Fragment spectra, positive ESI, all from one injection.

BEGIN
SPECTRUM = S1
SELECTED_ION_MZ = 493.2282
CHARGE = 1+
121.101|1.000
149.096|0.583
167.107|0.187
123.117|0.117 C9H15+
107.086|0.115 C8H11+
69.034|0.113 C4H5O+
129.055|0.086 C6H9O3+
147.065|0.079
165.076|0.073
93.070|0.064 C7H9+
313.163|0.055
311.149|0.050 C16H23O6+ (C6H14O6 lost)
139.112|0.046 C9H15O+
111.044|0.045 C6H7O2+
99.045|0.038
81.071|0.036
127.039|0.031
83.050|0.031
125.060|0.030
95.086|0.029
85.029|0.026
97.029|0.026
END
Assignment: C22H37O12+; most likely C22H36O12 as [M+H]+. No structure assigned. Retention time: 4.1 min.

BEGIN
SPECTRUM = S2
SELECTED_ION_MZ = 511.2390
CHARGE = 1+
121.101|1.000
149.096|0.313
167.107|0.269
123.117|0.145 C9H15+
147.044|0.143 C9H7O2+
81.071|0.051 C6H9+
139.112|0.050 C9H15O+
107.086|0.049 C8H11+
311.150|0.047
93.071|0.043 C7H9+
95.086|0.041 C7H11+
329.160|0.039
125.060|0.036
127.039|0.036
147.065|0.030
129.055|0.030
69.034|0.030
165.076|0.030
313.165|0.029
147.080|0.028
85.029|0.026
165.091|0.024
END
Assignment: C22H39O13+; most likely C22H38O13 as [M+H]+. No structure assigned. Retention time: 4.1 min.

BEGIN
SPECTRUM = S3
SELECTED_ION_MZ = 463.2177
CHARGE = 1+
121.102|1.000
149.096|0.497
167.107|0.248
123.117|0.134 C9H15+
107.086|0.106 C8H11+
93.070|0.085 C7H9+
117.055|0.074 C5H9O3+
99.045|0.064 C5H7O2+
311.149|0.062 C16H23O6+ (C5H12O5 lost)
69.034|0.056 C4H5O+
139.112|0.049 C9H15O+
81.071|0.047 C6H9+
135.066|0.041
127.039|0.033
95.086|0.033
125.060|0.029
283.154|0.027
85.029|0.027
57.034|0.025
131.086|0.023
293.139|0.021
END
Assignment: The ion is C21H35O11+. Retention time: 4.1 min.

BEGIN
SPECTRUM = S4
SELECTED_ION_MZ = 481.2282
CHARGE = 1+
121.102|1.000
167.107|0.319
149.096|0.252
123.117|0.132 C9H15+
81.071|0.056 C6H9+
139.112|0.054 C9H15O+
311.149|0.047
107.086|0.043 C8H11+
95.086|0.039
125.060|0.035
329.159|0.033
93.070|0.033
283.155|0.031
127.039|0.027
117.055|0.021
END
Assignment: C21H37O12+; most likely C21H36O12 as [M+H]+. No structure assigned. Retention time: 4.1 min.

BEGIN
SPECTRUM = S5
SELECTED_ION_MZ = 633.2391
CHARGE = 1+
121.102|1.000
143.034|0.774 C6H7O4+
167.107|0.344
149.096|0.247
125.024|0.177 C6H5O3+
123.117|0.131 C9H15+
139.112|0.059 C9H15O+
311.150|0.056 C16H23O6+
81.070|0.055 C6H9+
107.086|0.048 C8H11+
125.060|0.047 C7H9O2+
293.139|0.043 C16H21O5+
127.039|0.043 C6H7O3+
329.160|0.042 C16H25O7+
95.086|0.040 C7H11+
93.070|0.034
97.029|0.028
85.029|0.025
147.081|0.021
69.034|0.020
END
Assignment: The ion is C28H41O16+. Retention time: 4.1 min.

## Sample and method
Organism or sample type: Penstemon hirsutus
Instrument: Orbitrap Fusion
Material: leaf
Setting: botanical garden, adult live plants
Dataset: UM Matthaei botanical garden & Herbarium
Keywords: Plant peptides
